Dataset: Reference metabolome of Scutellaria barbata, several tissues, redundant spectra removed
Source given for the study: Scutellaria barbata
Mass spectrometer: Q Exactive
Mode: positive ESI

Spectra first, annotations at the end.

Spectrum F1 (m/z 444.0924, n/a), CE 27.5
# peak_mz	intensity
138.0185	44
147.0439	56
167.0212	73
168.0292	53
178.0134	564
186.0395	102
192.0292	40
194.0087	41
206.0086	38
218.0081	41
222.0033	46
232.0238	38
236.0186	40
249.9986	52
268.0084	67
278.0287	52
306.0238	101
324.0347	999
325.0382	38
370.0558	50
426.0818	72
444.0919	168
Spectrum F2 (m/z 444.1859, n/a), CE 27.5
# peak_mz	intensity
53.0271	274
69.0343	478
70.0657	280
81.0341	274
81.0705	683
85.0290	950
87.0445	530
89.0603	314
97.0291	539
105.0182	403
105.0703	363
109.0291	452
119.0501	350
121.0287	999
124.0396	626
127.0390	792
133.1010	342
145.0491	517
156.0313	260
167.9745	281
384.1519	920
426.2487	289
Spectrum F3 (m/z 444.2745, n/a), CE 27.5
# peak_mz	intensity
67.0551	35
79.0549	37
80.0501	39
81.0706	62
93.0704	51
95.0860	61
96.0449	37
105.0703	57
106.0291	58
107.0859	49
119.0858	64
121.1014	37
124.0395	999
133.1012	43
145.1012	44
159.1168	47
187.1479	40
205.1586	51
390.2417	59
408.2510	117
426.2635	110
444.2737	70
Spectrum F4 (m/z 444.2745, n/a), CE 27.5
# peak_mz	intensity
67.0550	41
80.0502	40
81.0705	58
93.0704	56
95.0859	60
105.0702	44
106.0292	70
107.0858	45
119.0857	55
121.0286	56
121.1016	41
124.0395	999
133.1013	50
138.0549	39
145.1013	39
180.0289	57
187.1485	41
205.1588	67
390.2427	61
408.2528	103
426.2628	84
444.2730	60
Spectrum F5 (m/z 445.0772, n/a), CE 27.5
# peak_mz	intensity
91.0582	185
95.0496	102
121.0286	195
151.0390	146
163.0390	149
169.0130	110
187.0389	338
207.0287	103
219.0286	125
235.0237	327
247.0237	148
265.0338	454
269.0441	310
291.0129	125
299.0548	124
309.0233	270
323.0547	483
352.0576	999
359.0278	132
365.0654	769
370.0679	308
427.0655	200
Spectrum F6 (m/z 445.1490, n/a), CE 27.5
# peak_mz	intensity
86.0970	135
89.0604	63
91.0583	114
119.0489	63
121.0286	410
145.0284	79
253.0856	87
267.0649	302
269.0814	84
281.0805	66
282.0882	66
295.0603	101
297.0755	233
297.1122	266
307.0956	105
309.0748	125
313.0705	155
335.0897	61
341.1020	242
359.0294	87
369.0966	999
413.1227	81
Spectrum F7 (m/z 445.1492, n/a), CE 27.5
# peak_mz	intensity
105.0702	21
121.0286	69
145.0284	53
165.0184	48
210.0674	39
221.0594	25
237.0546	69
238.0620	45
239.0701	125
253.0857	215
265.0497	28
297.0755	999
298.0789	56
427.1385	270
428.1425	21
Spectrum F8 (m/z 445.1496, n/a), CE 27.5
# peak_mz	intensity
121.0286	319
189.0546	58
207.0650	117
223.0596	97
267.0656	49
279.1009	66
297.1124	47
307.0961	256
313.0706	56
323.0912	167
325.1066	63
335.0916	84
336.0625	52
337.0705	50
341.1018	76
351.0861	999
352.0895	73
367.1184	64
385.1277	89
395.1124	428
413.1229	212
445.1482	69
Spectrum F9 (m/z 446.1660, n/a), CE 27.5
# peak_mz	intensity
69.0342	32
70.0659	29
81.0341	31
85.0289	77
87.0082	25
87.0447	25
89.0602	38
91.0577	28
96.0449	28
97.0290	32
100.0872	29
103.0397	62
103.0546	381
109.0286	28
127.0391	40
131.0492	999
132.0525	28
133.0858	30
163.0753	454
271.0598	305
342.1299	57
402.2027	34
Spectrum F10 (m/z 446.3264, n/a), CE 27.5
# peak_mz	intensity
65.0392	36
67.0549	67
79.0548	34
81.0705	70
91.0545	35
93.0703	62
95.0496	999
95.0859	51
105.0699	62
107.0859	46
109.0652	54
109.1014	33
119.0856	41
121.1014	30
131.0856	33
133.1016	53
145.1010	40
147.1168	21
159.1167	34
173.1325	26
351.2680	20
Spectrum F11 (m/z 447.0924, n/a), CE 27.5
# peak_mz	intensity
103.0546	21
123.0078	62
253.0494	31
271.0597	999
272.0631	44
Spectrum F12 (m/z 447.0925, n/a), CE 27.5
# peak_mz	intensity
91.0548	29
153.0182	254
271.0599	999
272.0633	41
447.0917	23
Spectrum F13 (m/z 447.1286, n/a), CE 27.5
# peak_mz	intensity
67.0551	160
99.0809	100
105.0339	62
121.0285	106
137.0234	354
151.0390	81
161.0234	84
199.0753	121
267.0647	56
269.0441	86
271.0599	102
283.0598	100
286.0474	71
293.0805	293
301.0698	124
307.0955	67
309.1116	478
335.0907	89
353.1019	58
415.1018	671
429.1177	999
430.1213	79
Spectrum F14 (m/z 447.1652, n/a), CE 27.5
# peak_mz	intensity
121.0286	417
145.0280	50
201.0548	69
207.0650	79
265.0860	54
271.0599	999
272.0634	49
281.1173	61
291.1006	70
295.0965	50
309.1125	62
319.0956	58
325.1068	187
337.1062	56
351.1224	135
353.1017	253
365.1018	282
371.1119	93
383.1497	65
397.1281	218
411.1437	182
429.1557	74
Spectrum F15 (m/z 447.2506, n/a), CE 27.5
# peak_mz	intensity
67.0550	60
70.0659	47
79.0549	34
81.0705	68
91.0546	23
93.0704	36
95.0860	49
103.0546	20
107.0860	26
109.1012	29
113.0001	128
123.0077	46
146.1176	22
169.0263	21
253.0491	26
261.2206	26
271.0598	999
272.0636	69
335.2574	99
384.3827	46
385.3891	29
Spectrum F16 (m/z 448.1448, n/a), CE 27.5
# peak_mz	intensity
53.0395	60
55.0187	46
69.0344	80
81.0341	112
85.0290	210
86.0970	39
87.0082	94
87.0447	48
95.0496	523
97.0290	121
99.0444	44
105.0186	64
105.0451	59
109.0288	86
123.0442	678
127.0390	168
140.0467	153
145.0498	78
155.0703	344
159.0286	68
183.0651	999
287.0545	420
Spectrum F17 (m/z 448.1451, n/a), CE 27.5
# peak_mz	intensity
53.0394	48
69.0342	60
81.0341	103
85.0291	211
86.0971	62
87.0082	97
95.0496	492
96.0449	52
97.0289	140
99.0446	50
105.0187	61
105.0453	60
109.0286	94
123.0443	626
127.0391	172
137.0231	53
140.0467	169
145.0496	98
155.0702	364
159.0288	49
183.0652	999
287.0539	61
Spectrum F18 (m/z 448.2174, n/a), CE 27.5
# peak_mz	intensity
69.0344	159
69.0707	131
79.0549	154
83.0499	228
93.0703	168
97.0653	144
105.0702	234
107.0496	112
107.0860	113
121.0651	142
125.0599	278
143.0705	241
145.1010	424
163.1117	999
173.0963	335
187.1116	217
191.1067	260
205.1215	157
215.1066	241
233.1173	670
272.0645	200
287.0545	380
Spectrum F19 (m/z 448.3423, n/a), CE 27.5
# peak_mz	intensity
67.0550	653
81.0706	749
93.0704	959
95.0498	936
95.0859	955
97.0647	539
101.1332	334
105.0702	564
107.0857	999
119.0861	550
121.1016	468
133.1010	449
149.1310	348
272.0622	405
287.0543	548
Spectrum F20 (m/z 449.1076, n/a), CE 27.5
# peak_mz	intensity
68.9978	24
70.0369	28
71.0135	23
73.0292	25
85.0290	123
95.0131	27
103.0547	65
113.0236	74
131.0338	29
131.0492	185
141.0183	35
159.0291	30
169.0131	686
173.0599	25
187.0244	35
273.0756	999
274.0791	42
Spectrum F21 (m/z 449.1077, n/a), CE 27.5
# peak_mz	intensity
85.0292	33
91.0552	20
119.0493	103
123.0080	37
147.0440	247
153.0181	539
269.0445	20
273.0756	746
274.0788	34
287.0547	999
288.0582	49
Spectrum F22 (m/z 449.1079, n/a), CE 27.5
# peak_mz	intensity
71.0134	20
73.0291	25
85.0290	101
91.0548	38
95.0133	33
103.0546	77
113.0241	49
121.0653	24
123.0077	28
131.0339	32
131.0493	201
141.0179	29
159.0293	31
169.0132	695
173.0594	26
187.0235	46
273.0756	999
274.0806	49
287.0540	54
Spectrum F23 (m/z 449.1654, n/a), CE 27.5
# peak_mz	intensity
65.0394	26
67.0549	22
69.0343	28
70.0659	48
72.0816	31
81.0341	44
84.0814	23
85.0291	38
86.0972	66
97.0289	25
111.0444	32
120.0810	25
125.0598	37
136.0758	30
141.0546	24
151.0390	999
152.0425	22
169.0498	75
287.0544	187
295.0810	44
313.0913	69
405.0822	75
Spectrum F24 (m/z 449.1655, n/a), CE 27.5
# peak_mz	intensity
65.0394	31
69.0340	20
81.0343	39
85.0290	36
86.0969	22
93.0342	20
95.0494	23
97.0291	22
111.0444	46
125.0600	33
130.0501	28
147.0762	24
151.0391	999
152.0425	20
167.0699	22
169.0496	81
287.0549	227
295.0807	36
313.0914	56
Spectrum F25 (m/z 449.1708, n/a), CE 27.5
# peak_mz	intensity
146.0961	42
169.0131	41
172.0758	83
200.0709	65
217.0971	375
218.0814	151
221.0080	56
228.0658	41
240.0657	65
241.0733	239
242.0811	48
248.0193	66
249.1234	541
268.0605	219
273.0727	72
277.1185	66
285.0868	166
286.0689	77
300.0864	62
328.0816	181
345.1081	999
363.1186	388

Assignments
F1 (444.0924): The ion is best explained as C21H18NO10+.
Peaks:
- 444.0919: C21H18NO10+ (precursor)
- 426.0818: C21H16NO9+
- 370.0558: C18H12NO8+
- 324.0347: C13H10NO9+
- 306.0238: C13H8NO8+
- 268.0084: C10H6NO8+
- 236.0186: C10H6NO6+
- 192.0292: C9H6NO4+
- 186.0395: C7H8NO5+
- 168.0292: C7H6NO4+
- 147.0439: C9H7O2+
- 138.0185: C6H4NO3+
F2 (444.1859): The ion is C20H30NO10+.
Peaks:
- 145.0491: C6H9O4+
- 133.1010: C10H13+
- 127.0390: C6H7O3+
- 121.0287: C7H5O2+
- 119.0501: C8H7O+
- 109.0291: C6H5O2+
- 105.0703: C8H9+
- 105.0182: C3H5O4+
- 97.0291: C5H5O2+
- 89.0603: C4H9O2+
- 87.0445: C4H7O2+
- 85.0290: C4H5O2+
- 81.0705: C6H9+
- 81.0341: C5H5O+
- 69.0343: C4H5O+
F3 (444.2745): The ion is C26H38NO5+. Class: Prenol lipids.
Peaks:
- 444.2737: C26H38NO5+ (precursor)
- 426.2635: C26H36NO4+
- 205.1586: C14H21O+
- 187.1479: C14H19+
- 159.1168: C12H15+
- 145.1012: C11H13+
- 133.1012: C10H13+
- 124.0395: C6H6NO2+
- 119.0858: C9H11+
- 107.0859: C8H11+
- 106.0291: C6H4NO+
- 105.0703: C8H9+
- 95.0860: C7H11+
- 93.0704: C7H9+
- 81.0706: C6H9+
F4 (444.2745): The ion is C26H38NO5+. Class: Prenol lipids.
Peaks:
- 444.2730: C26H38NO5+ (precursor)
- 408.2528: C26H34NO3+
- 390.2427: C26H32NO2+
- 205.1588: C14H21O+
- 187.1485: C14H19+
- 180.0289: C8H6NO4+
- 133.1013: C10H13+
- 124.0395: C6H6NO2+
- 121.1016: C9H13+
- 121.0286: C7H5O2+
- 119.0857: C9H11+
- 107.0858: C8H11+
- 106.0292: C6H4NO+
- 105.0702: C8H9+
- 95.0859: C7H11+
- 93.0704: C7H9+
- 81.0705: C6H9+
- 80.0502: C5H6N+
- 67.0550: C5H7+
F5 (445.0772): Best ion formula, uncertain: C21H17O11+.
Peaks:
- 427.0655: C21H15O10+
- 370.0679: C19H14O8+•
- 365.0654: C20H13O7+
- 352.0576: C19H12O7+•
- 323.0547: C18H11O6+
- 299.0548: C16H11O6+
- 291.0129: C13H7O8+
- 269.0441: C15H9O5+
- 265.0338: C12H9O7+
- 247.0237: C12H7O6+
- 235.0237: C11H7O6+
- 219.0286: C11H7O5+
- 207.0287: C10H7O5+
- 187.0389: C11H7O3+
- 169.0130: C7H5O5+
- 163.0390: C9H7O3+
- 151.0390: C8H7O3+
- 121.0286: C7H5O2+
- 95.0496: C6H7O+
F6 (445.1490): Unknown.
F7 (445.1492): Ion C23H25O9+, likely [M+H]+ of C23H24O9; structure open.
Peaks:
- 427.1385: C23H23O8+
- 297.0755: C17H13O5+
- 253.0857: C16H13O3+
- 239.0701: C15H11O3+
- 237.0546: C15H9O3+
- 165.0184: C8H5O4+
- 145.0284: C9H5O2+
- 121.0286: C7H5O2+
Ranked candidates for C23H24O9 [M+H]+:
- 0.35 5-Methoxypodophyllotoxin, COc1cc(C2c3cc4c(c(OC)c3C(O)C3COC(=O)C23)OCO4)cc(OC)c1OC
- 0.65 not listed
F8 (445.1496): Ion C23H25O9+, likely [M+H]+ of C23H24O9; structure open.
Peaks:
- 445.1482: C23H25O9+ (precursor)
- 413.1229: C22H21O8+
- 395.1124: C22H19O7+
- 385.1277: C21H21O7+
- 367.1184: C21H19O6+
- 351.0861: C20H15O6+
- 341.1018: C19H17O6+
- 335.0916: C20H15O5+
- 325.1066: C19H17O5+
- 323.0912: C19H15O5+
- 313.0706: C17H13O6+
- 307.0961: C19H15O4+
- 297.1124: C18H17O4+
- 267.0656: C16H11O4+
- 223.0596: C11H11O5+
- 207.0650: C11H11O4+
- 189.0546: C11H9O3+
- 121.0286: C7H5O2+
F9 (446.1660): Ion C19H28NO11+, likely [M+NH4]+ of C19H24O11; structure open.
Peaks:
- 163.0753: C10H11O2+
- 131.0492: C9H7O+
- 127.0391: C6H7O3+
- 103.0546: C8H7+
- 103.0397: C4H7O3+
- 85.0289: C4H5O2+
Ranked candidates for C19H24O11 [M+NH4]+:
- 0.16 COc1cc(C=CCO)ccc1OC1OC(COC(=O)CC(=O)O)C(O)C(O)C1O (in silico)
- 0.03 COc1cc(C=CCOC2OC(COC(=O)CC(=O)O)C(O)C(O)C2O)ccc1O (in silico)
- 0.81 not listed
F10 (446.3264): The ion is C27H44NO4+.
Peaks:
- 145.1010: C11H13+
- 133.1016: C10H13+
- 119.0856: C9H11+
- 109.0652: C7H9O+
- 107.0859: C8H11+
- 105.0699: C8H9+
- 95.0859: C7H11+
- 95.0496: C6H7O+
- 93.0703: C7H9+
- 81.0705: C6H9+
- 67.0549: C5H7+
F11 (447.0924): Ion C21H19O11+, likely [M+H]+ of C21H18O11; structure open.
Peaks:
- 271.0597: C15H11O5+
F12 (447.0925): The ion is C21H19O11+.
Peaks:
- 447.0917: C21H19O11+ (precursor)
- 271.0599: C15H11O5+
- 153.0182: C7H5O4+
F13 (447.1286): Ion C22H23O10+, likely [M+H]+ of C22H22O10; structure open.
Peaks:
- 429.1177: C22H21O9+
- 415.1018: C21H19O9+
- 353.1019: C20H17O6+
- 335.0907: C20H15O5+
- 309.1116: C19H17O4+
- 293.0805: C18H13O4+
- 283.0598: C16H11O5+
- 271.0599: C15H11O5+
- 269.0441: C15H9O5+
- 267.0647: C16H11O4+
- 199.0753: C13H11O2+
- 161.0234: C9H5O3+
- 151.0390: C8H7O3+
- 137.0234: C7H5O3+
- 121.0285: C7H5O2+
- 105.0339: C7H5O+
- 99.0809: C6H11O+
- 67.0551: C5H7+
F14 (447.1652): Best ion formula, uncertain: C23H27O9+.
Peaks:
- 429.1557: C23H25O8+
- 411.1437: C23H23O7+
- 397.1281: C22H21O7+
- 383.1497: C22H23O6+
- 371.1119: C20H19O7+
- 365.1018: C21H17O6+
- 353.1017: C20H17O6+
- 351.1224: C21H19O5+
- 325.1068: C19H17O5+
- 309.1125: C19H17O4+
- 295.0965: C18H15O4+
- 281.1173: C18H17O3+
- 271.0599: C15H11O5+
- 265.0860: C17H13O3+
- 207.0650: C11H11O4+
- 201.0548: C12H9O3+
- 145.0280: C9H5O2+
- 121.0286: C7H5O2+
F15 (447.2506): No annotation.
F16 (448.1448): Ion C18H26NO12+, likely [M+NH4]+ of C18H22O12; structure open.
Peaks:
- 287.0545: C15H11O6+
- 183.0651: C9H11O4+
- 159.0286: C6H7O5+
- 155.0703: C8H11O3+
- 145.0498: C6H9O4+
- 140.0467: C7H8O3+•
- 127.0390: C6H7O3+
- 123.0442: C7H7O2+
- 109.0288: C6H5O2+
- 105.0186: C3H5O4+
- 99.0444: C5H7O2+
- 97.0290: C5H5O2+
- 95.0496: C6H7O+
- 87.0447: C4H7O2+
- 87.0082: C3H3O3+
- 85.0290: C4H5O2+
- 81.0341: C5H5O+
- 69.0344: C4H5O+
- 55.0187: C3H3O+
- 53.0395: C4H5+
Ranked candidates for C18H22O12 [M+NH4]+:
- 0.12 COc1cc(C=O)cc(OC)c1OC1OC(COC(=O)CC(=O)O)C(O)C(O)C1O (in silico)
- 0.88 not listed
F17 (448.1451): The ion is C18H26NO12+.
Peaks:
- 183.0652: C9H11O4+
- 159.0288: C6H7O5+
- 155.0702: C8H11O3+
- 145.0496: C6H9O4+
- 140.0467: C7H8O3+•
- 137.0231: C7H5O3+
- 127.0391: C6H7O3+
- 123.0443: C7H7O2+
- 109.0286: C6H5O2+
- 105.0187: C3H5O4+
- 99.0446: C5H7O2+
- 97.0289: C5H5O2+
- 95.0496: C6H7O+
- 87.0082: C3H3O3+
- 85.0291: C4H5O2+
- 81.0341: C5H5O+
- 69.0342: C4H5O+
- 53.0394: C4H5+
F18 (448.2174): Ion C20H34NO10+, likely [M+NH4]+ of C20H30O10; structure open.
Peaks:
- 233.1173: C14H17O3+
- 215.1066: C14H15O2+
- 191.1067: C12H15O2+
- 187.1116: C13H15O+
- 173.0963: C12H13O+
- 163.1117: C11H15O+
- 145.1010: C11H13+
- 143.0705: C7H11O3+
- 125.0599: C7H9O2+
- 121.0651: C8H9O+
- 107.0860: C8H11+
- 107.0496: C7H7O+
- 105.0702: C8H9+
- 97.0653: C6H9O+
- 93.0703: C7H9+
- 83.0499: C5H7O+
- 79.0549: C6H7+
- 69.0707: C5H9+
- 69.0344: C4H5O+
Ranked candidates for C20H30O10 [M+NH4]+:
- 0.41 CC(C=CC(=O)O)=CC=CCC(OC1OC(CO)C(O)C(O)C1O)C(C)CC(=O)O
- 0.59 not listed
F19 (448.3423): The ion is C27H46NO4+.
Peaks:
- 133.1010: C10H13+
- 121.1016: C9H13+
- 119.0861: C9H11+
- 107.0857: C8H11+
- 105.0702: C8H9+
- 101.1332: C7H17+
- 97.0647: C6H9O+
- 95.0859: C7H11+
- 95.0498: C6H7O+
- 93.0704: C7H9+
- 81.0706: C6H9+
- 67.0550: C5H7+
F20 (449.1076): The ion is C21H21O11+. Class: Flavonoids.
Peaks:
- 273.0756: C15H13O5+
- 169.0131: C7H5O5+
- 131.0492: C9H7O+
- 113.0236: C5H5O3+
- 103.0547: C8H7+
- 85.0290: C4H5O2+
F21 (449.1077): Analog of naringenin-7-O-glucoside (O=C1CC(c2ccc(O)cc2)Oc2cc(OC3OC(CO)C(O)C(O)C3O)cc(O)c21); mass difference +13.9793, +O -H2. That gives C21H20O11 ([M+H]+). Suggests CH2 oxidized to a carbonyl. Treat the relationship as a lead only.
Peaks:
- 287.0547: C15H11O6+
- 273.0756: C15H13O5+
- 269.0445: C15H9O5+
- 153.0181: C7H5O4+
- 147.0440: C9H7O2+
- 119.0493: C8H7O+
- 91.0552: C7H7+
- 85.0292: C4H5O2+
F22 (449.1079): The ion is C21H21O11+. Class: Flavonoids.
Peaks:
- 273.0756: C15H13O5+
- 187.0235: C7H7O6+
- 169.0132: C7H5O5+
- 131.0493: C9H7O+
- 113.0241: C5H5O3+
- 103.0546: C8H7+
- 85.0290: C4H5O2+
F23 (449.1654): Ion C19H29O12+, likely [M+H]+ of C19H28O12; structure open.
Peaks:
- 313.0913: C14H17O8+
- 169.0498: C8H9O4+
- 151.0390: C8H7O3+
- 81.0341: C5H5O+
F24 (449.1655): Ion C19H29O12+, likely [M+H]+ of C19H28O12; structure open.
Peaks:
- 313.0914: C14H17O8+
- 169.0496: C8H9O4+
- 151.0391: C8H7O3+
- 111.0444: C6H7O2+
F25 (449.1708): Not annotated.
